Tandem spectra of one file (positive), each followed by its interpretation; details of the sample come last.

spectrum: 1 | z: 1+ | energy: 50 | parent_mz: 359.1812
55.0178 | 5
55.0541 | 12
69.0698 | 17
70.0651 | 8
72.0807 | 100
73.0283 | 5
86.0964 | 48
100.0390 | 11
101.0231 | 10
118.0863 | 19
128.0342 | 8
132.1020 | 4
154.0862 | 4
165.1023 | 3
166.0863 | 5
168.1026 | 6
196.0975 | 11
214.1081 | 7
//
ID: Likely formula C16H26N2O7 ([M+H]+, ion C16H27N2O7+). Class: Carboxylic acids and derivatives. Retention time: 97 s.
Assigned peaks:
  214.1081 = C10H16NO4+ loss of C6H11NO3
  196.0975 = C10H14NO3+ loss of C6H13NO4
  168.1026 = C9H14NO2+ loss of C7H13NO5
  166.0863 = C9H12NO2+ loss of C7H15NO5
  154.0862 = C8H12NO2+
  132.1020 = C6H14NO2+
  128.0342 = C5H6NO3+
  118.0863 = C5H12NO2+
  101.0231 = C4H5O3+
  100.0390 = C4H6NO2+
  86.0964 = C5H12N+
  73.0283 = C3H5O2+
  72.0807 = C4H10N+
  70.0651 = C4H8N+
  69.0698 = C5H9+
  55.0541 = C4H7+
  55.0178 = C3H3O+
Chance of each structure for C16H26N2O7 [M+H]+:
  CCC(C)C(NC(=O)C(=O)CCC(=O)O)C(=O)NC(C(=O)O)C(C)C (in silico) 0.22
  none of these 0.78

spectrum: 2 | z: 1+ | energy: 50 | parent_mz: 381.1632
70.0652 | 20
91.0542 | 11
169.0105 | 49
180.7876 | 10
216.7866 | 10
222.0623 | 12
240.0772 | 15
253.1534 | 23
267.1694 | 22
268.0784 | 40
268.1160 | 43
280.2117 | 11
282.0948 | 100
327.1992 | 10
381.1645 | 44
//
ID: Likely formula C16H26N2O7 ([M+Na]+, ion C16H26N2NaO7+). Class: Carboxylic acids and derivatives. Retention time: 99 s.
Assigned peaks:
  381.1645 = precursor
  282.0948 = C11H17NNaO6+ loss of C5H9NO
  268.1160 = C11H19NNaO5+ loss of C5H7NO2
  268.0784 = C10H15NNaO6+ loss of C6H11NO
  267.1694 = C14H23N2O3+ loss of C2H3NaO4
  240.0772 = C15H12O3+•
  169.0105 = C5H6NaO5+
  91.0542 = C7H7+
  70.0652 = C4H8N+
Chance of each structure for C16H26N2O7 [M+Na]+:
  CC(C)CC(NC(=O)C(=O)CCC(=O)O)C(=O)NC(C(=O)O)C(C)C (in silico) 0.12
  CCC(C)C(NC(=O)C(=O)CCC(=O)O)C(=O)NC(C(=O)O)C(C)C (in silico) 0.06
  none of these 0.82

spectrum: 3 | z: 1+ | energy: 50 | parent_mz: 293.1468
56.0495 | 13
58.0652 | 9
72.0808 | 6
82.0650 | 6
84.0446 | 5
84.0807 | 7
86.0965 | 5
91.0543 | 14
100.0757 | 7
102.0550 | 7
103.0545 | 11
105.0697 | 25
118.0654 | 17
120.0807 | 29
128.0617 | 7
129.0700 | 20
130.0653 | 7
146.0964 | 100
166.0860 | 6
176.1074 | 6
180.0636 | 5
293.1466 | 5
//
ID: Likely formula C13H22N2O4 ([M+Na]+, ion C13H22N2NaO4+). Class: Carboxylic acids and derivatives. Another ion of the same compound would help confirm this. Retention time: 100 s.
Assigned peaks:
  293.1466 = precursor
  180.0636 = C7H11NNaO3+ loss of C6H11NO
  176.1074 = C11H14NO+ loss of C2H8NNaO3
  166.0860 = C9H12NO2+ loss of C4H10NNaO2
  146.0964 = C10H12N+ loss of C3H10NNaO4
  130.0653 = C9H8N+ loss of C4H14NNaO4
  129.0700 = C10H9+ loss of C3H13N2NaO4
  120.0807 = C8H10N+ loss of C5H12NNaO4
  118.0654 = C8H8N+ loss of C5H14NNaO4
  105.0697 = C8H9+ loss of C5H13N2NaO4
  103.0545 = C8H7+ loss of C5H15N2NaO4
  102.0550 = C4H8NO2+ loss of C9H14NNaO2
  100.0757 = C5H10NO+ loss of C8H12NNaO3
  91.0543 = C7H7+
  86.0965 = C5H12N+
  84.0807 = C5H10N+
  84.0446 = C4H6NO+
  82.0650 = C5H8N+
  72.0808 = C4H10N+
  58.0652 = C3H8N+
  56.0495 = C3H6N+

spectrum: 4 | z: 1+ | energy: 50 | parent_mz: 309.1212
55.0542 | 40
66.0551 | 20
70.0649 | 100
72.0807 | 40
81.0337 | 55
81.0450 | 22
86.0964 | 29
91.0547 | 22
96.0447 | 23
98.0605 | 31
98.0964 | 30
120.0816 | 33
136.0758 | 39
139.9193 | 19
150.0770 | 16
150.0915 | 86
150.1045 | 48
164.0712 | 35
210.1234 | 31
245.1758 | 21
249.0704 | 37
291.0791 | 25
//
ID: Likely formula C13H22N2O4 ([M+K]+, ion C13H22KN2O4+). Class: Carboxylic acids and derivatives. Another ion of the same compound would help confirm this. Retention time: 101 s.
Assigned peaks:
  164.0712 = C9H10NO2+ loss of C4H12KNO2
  150.1045 = C10H14O+•
  150.0915 = C9H12NO+ loss of C4H10KNO3
  150.0770 = C5H12NO4+ loss of C8H10KN
  136.0758 = C8H10NO+ loss of C5H12KNO3
  120.0816 = C8H10N+ loss of C5H12KNO4
  98.0964 = C6H12N+
  98.0605 = C5H8NO+
  96.0447 = C5H6NO+
  91.0547 = C7H7+
  86.0964 = C5H12N+
  81.0450 = C4H5N2+
  81.0337 = C5H5O+
  72.0807 = C4H10N+
  70.0649 = C4H8N+
  55.0542 = C4H7+

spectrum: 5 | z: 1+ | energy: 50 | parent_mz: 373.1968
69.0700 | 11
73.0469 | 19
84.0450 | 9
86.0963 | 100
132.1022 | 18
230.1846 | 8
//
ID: Likely formula C17H28N2O7 ([M+H]+, ion C17H29N2O7+). Class: Carboxylic acids and derivatives. Retention time: 98 s.
Assigned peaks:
  132.1022 = C6H14NO2+
  86.0963 = C5H12N+
  84.0450 = C4H6NO+
  69.0700 = C5H9+

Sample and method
MS platform: Thermo Orbitrap Exploris 240
Run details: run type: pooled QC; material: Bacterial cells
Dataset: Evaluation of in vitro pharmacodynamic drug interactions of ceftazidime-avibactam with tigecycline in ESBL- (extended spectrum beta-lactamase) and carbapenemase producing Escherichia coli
